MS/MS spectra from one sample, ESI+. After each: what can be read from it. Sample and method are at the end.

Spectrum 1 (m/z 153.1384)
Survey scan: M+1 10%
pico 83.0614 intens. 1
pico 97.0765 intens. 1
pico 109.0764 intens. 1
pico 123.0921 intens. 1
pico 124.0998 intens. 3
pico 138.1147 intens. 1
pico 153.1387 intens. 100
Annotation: Composition C9H17N2+; not identified further. Estimated probability 0.96. Elutes at 142 s. Energy setting: 30.
Peak formulas, by exact mass: 153.1387 C9H17N2+ precursor; 123.0921 C7H11N2+ loss of C2H6; 109.0764 C6H9N2+ loss of C3H8; 97.0765 C5H9N2+ loss of C4H8; 83.0614 C4H7N2+ loss of C5H10

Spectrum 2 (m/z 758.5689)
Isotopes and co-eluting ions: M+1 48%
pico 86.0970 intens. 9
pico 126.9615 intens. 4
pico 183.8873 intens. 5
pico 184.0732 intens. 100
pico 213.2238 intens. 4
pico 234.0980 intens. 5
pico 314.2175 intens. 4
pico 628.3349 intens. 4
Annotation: [M+H]+ of PC 34:2, C42H80NO8P (rule-based lipid annotation). Only the total of carbons and double bonds is known. Elutes at 246 s. Energy setting: 30.
Peak formulas, by exact mass: 184.0732 C9H12O4+•; 86.0970 C5H12N+

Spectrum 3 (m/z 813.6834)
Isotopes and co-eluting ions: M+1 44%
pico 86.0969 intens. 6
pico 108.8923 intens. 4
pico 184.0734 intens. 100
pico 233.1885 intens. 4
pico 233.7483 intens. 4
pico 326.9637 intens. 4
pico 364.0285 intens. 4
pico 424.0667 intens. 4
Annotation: Lipid: SM 42:2;O2 (C47H93N2O6P, [M+H]+). Elutes at 247 s. Energy setting: 30.
Peak formulas, by exact mass: 184.0734 C5H15NO4P+; 86.0969 C5H12N+

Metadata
Species: Homo sapiens
Mass spectrometer: Thermo Q Exactive Orbitrap
Sample metadata: extract: methanol; material: whole blood; method: reversed-phase C18, positive mode; clinical group: maple syrup urine disease; disease state: MSUD; chromatography: Reversed phase; Phenomenex Kinetex C18 (30 x 2.1mm,1.7um)
Data set: Untargeted lipidomics characterization of blood samples from patients with maple syrup urine disease (MSUD) in comparison to healthy controls
Accession: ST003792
